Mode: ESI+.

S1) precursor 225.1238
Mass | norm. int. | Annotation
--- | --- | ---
55.935 | 24 | 
97.076 | 77 | C5H9N2+
125.071 | 149 | C6H9N2O+
134.904 | 26 | 
152.095 | 220 | C8H12N2O+•
153.103 | 24 | 
168.958 | 112 | 
179.118 | 45 | C10H15N2O+
181.134 | 781 | C10H17N2O+
182.137 | 23 | 
186.969 | 34 | 
196.084 | 31 | 
207.114 | 76 | C11H15N2O2+
225.124 | 1000 | C11H17N2O3+ (precursor)
Interpretation: Ion C11H17N2O3+, likely [M+H]+ of C11H16N2O3; structure open. Eluted at 178 s.

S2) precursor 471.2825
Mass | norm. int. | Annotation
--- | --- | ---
70.066 | 153 | C4H8N+
72.081 | 43 | C4H10N+
84.081 | 40 | C5H10N+
86.097 | 1000 | C5H12N+
91.927 | 31 | 
116.071 | 224 | C5H10NO2+
120.082 | 25 | 
180.185 | 26 | 
215.139 | 270 | C10H19N2O3+
217.878 | 22 | 
229.156 | 186 | C11H21N2O3+
242.149 | 40 | 
243.134 | 488 | C11H19N2O4+
356.217 | 37 | 
Interpretation: Ion C22H39N4O7+, likely [M+H]+ of C22H38N4O7; structure open. Eluted at 178 s.

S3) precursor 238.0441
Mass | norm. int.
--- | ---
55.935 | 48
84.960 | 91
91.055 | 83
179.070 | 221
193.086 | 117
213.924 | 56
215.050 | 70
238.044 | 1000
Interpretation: Unassigned. Eluted at 181 s.

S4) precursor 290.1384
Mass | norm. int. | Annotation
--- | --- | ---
68.050 | 48 | C4H6N+
105.034 | 78 | C7H5O+ benzoyl
108.081 | 68 | C7H10N+
126.091 | 32 | 
136.076 | 573 | C8H10NO+
168.102 | 1000 | C9H14NO2+ (piece *C1CC2CCC(N2)C1C(=O)OC)
169.105 | 43 | 
290.139 | 264 | C16H20NO4+ (precursor)
Interpretation: [M+H]+ of Norcocaine (C16H19NO4); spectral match. COC(=O)C1C2CCC(CC1OC(=O)c1ccccc1)N2. Eluted at 188 s.

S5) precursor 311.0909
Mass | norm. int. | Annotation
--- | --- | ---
107.049 | 34 | 
126.091 | 20 | 
168.102 | 81 | 
210.067 | 65 | 
211.075 | 178 | C14H11O2+
219.081 | 23 | 
223.076 | 61 | C15H11O2+
231.082 | 21 | 
247.075 | 1000 | C17H11O2+
248.079 | 88 | 
265.085 | 124 | C17H13O3+
281.231 | 22 | 
311.092 | 554 | C18H15O5+ (precursor)
Interpretation: Ion C18H15O5+, likely [M+H]+ of C18H14O5; structure open. Eluted at 190 s.

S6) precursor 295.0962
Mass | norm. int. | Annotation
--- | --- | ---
121.029 | 236 | C7H5O2+
173.059 | 35 | 
211.076 | 328 | C14H11O2+
221.096 | 33 | 
225.092 | 39 | C15H13O2+
249.091 | 149 | C17H13O2+
252.078 | 27 | 
253.086 | 508 | C16H13O3+
254.090 | 43 | 
267.102 | 180 | C17H15O3+
271.096 | 61 | 
277.086 | 977 | C18H13O3+
278.089 | 108 | 
295.096 | 1000 | C18H15O4+ (precursor)
Interpretation: The ion is C18H15O4+. Eluted at 191 s.

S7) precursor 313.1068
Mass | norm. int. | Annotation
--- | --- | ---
121.028 | 124 | C7H5O2+
147.044 | 156 | C9H7O2+
211.076 | 197 | C14H11O2+
219.066 | 61 | C12H11O4+
248.079 | 158 | 
249.090 | 78 | C17H13O2+
253.086 | 383 | C16H13O3+
254.091 | 69 | 
267.102 | 133 | C17H15O3+
277.086 | 761 | C18H13O3+
278.090 | 51 | 
295.096 | 1000 | C18H15O4+
296.100 | 100 | 
313.105 | 240 | C18H17O5+ (precursor)
Interpretation: Ion C18H17O5+, likely [M+H]+ of C18H16O5; structure open. Eluted at 191 s.

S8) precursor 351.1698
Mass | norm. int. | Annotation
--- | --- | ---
91.054 | 135 | C7H7+
117.070 | 186 | C9H9+
118.065 | 134 | C8H8N+
130.065 | 23 | 
131.073 | 56 | 
144.081 | 72 | C10H10N+
146.096 | 72 | C10H12N+
162.091 | 42 | C10H12NO+
164.071 | 131 | C9H10NO2+
190.086 | 915 | C11H12NO2+
191.090 | 48 | 
235.108 | 46 | C12H15N2O3+
351.171 | 1000 | C21H23N2O3+ (precursor)
Interpretation: The ion is C21H23N2O3+. Eluted at 192 s.

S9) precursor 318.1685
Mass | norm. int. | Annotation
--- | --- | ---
86.096 | 75 | C5H12N+
96.081 | 106 | C6H10N+
105.033 | 59 | C7H5O+
119.049 | 22 | 
122.096 | 52 | C8H12N+
164.107 | 63 | C10H14NO+
188.071 | 46 | C11H10NO2+
196.133 | 1000 | C11H18NO2+
197.137 | 52 | 
205.097 | 26 | 
318.170 | 613 | C18H24NO4+ (precursor)
Interpretation: The ion is C18H24NO4+. Class: Benzene and substituted derivatives. Eluted at 193 s.

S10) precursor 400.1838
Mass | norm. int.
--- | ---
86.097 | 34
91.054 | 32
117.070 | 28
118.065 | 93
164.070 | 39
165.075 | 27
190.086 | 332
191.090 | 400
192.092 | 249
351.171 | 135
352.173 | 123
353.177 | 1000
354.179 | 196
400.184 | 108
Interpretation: Unknown. Eluted at 194 s.

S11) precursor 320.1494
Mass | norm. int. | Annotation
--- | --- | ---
72.081 | 55 | C4H10N+
82.065 | 448 | C5H8N+
83.073 | 282 | 
83.086 | 74 | C6H11+
84.081 | 77 | C5H10N+
108.081 | 55 | C7H10N+
126.091 | 90 | C7H12NO+
182.118 | 125 | C10H16NO2+
194.117 | 209 | C11H16NO2+
196.097 | 222 | C10H14NO3+
198.113 | 114 | C10H16NO3+
225.785 | 63 | 
297.066 | 85 | 
320.149 | 1000 | C17H22NO5+ (precursor)
Interpretation: Ion formula probably C17H22NO5+. Another ion of the same compound would help confirm this. Eluted at 195 s.

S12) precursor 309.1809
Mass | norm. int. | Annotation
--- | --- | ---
55.055 | 198 | C4H7+
83.086 | 365 | C6H11+
85.084 | 57 | 
89.042 | 78 | 
126.091 | 1000 | C7H12NO+
158.146 | 40 | 
166.086 | 289 | C9H12NO2+
183.121 | 47 | 
185.137 | 389 | 
186.140 | 414 | C14H18+•
264.102 | 51 | 
285.020 | 41 | 
291.171 | 453 | C16H23N2O3+
Interpretation: Best formula C16H24N2O4 as [M+H]+; not identified further. Eluted at 198 s.

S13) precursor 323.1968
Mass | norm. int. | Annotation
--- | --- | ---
108.081 | 111 | C7H10N+
122.097 | 377 | C8H12N+
124.076 | 127 | C7H10NO+
142.086 | 47 | C7H12NO2+
164.107 | 95 | C10H14NO+
168.102 | 136 | C9H14NO2+
182.118 | 1000 | C10H16NO2+
183.121 | 49 | 
220.133 | 51 | C13H18NO2+
263.175 | 74 | C15H23N2O2+
305.188 | 135 | C17H25N2O3+
323.199 | 196 | C17H27N2O4+ (precursor)
Interpretation: Ion formula probably C17H27N2O4+. Eluted at 199 s.

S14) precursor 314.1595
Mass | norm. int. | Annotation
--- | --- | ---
55.055 | 159 | C4H7+
83.086 | 367 | C6H11+
126.091 | 1000 | C7H12NO+
127.095 | 20 | 
196.134 | 60 | C11H18NO2+
208.134 | 21 | 
236.129 | 174 | C13H18NO3+
249.092 | 42 | 
250.144 | 70 | C14H20NO3+
278.139 | 107 | C15H20NO4+
296.150 | 93 | C15H22NO5+
314.160 | 81 | C15H24NO6+ (precursor)
Interpretation: The ion is C15H24NO6+. Eluted at 199 s.

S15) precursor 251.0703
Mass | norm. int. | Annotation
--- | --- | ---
104.858 | 12 | 
124.075 | 21 | 
164.071 | 21 | 
195.081 | 27 | C14H11O+
205.065 | 57 | C15H9O+
206.982 | 18 | 
223.076 | 250 | C15H11O2+
233.060 | 214 | C16H9O2+
251.071 | 1000 | C16H11O3+ (precursor)
Interpretation: The ion is C16H11O3+. Eluted at 200 s.

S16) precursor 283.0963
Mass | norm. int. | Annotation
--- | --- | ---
55.055 | 28 | 
84.960 | 34 | 
91.925 | 30 | 
91.931 | 38 | 
147.044 | 32 | 
183.022 | 36 | 
209.095 | 40 | 
219.082 | 33 | 
223.076 | 1000 | C15H11O2+
224.081 | 40 | 
237.091 | 365 | C16H13O2+
264.069 | 38 | 
265.086 | 38 | 
283.096 | 234 | C17H15O4+ (precursor)
Interpretation: The ion is C17H15O4+. Eluted at 201 s.

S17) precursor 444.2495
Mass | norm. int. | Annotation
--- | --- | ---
83.086 | 60 | C6H11+
126.091 | 69 | C7H12NO+
134.060 | 55 | C8H8NO+
152.071 | 225 | C8H10NO2+
154.086 | 84 | C8H12NO2+
168.102 | 97 | C9H14NO2+
227.118 | 78 | C14H15N2O+
229.134 | 114 | C14H17N2O+
241.134 | 62 | C15H17N2O+
283.144 | 101 | C17H19N2O2+
301.155 | 1000 | C17H21N2O3+
302.158 | 110 | 
426.240 | 96 | C24H32N3O4+
444.250 | 387 | C24H34N3O5+ (precursor)
Interpretation: Ion C24H34N3O5+, likely [M+H]+ of C24H33N3O5; structure open. Eluted at 202 s.

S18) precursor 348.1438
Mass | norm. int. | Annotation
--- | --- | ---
51.920 | 20 | 
97.959 | 21 | 
98.078 | 20 | 
124.862 | 24 | 
126.092 | 27 | 
180.102 | 145 | C10H14NO2+
214.152 | 27 | 
221.097 | 84 | C16H13O+
249.092 | 147 | C17H13O2+
267.102 | 348 | C17H15O3+
276.794 | 28 | 
295.097 | 1000 | C18H15O4+
296.100 | 89 | 
313.108 | 35 | 
Interpretation: Ion C18H22NO6+, likely [M+NH4]+ of C18H18O6; structure open. Eluted at 205 s.

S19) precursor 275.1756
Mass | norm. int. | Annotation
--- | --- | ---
81.070 | 61 | C6H9+
95.086 | 27 | C7H11+
138.092 | 141 | C8H12NO+
150.092 | 67 | C9H12NO+
216.139 | 284 | C14H18NO+
226.895 | 22 | 
228.126 | 130 | C14H16N2O+•
230.156 | 138 | 
232.156 | 36 | C14H20N2O+•
252.875 | 21 | 
257.165 | 261 | C16H21N2O+
258.149 | 95 | C16H20NO2+
260.151 | 82 | C15H20N2O2+•
275.176 | 1000 | C16H23N2O2+ (precursor)
Interpretation: The ion is C16H23N2O2+. Eluted at 208 s.

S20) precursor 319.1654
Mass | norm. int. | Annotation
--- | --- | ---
124.076 | 41 | C7H10NO+
126.091 | 46 | C7H12NO+
138.091 | 44 | C8H12NO+
148.076 | 887 | C9H10NO+
166.086 | 1000 | C9H12NO2+
176.071 | 56 | C10H10NO2+
194.081 | 545 | C10H12NO3+
194.118 | 186 | C11H16NO2+
196.133 | 248 | C11H18NO2+
231.151 | 45 | C14H19N2O+
256.096 | 39 | 
273.159 | 266 | C16H21N2O2+
301.156 | 102 | C17H21N2O3+
319.170 | 49 | 
Interpretation: Ion C17H23N2O4+, likely [M+H]+ of C17H22N2O4; structure open. Eluted at 210 s.

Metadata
Organism: Homo sapiens
MS platform: Q Exactive
Study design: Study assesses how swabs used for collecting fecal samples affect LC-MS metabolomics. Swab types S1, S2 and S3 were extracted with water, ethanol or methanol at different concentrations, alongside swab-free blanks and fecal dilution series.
Sample metadata: material: feces; method: C18 RP-UHPLC Q Exactive positive
Study: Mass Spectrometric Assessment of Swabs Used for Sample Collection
Keywords: Swab, metabolomics, GNPS, feces
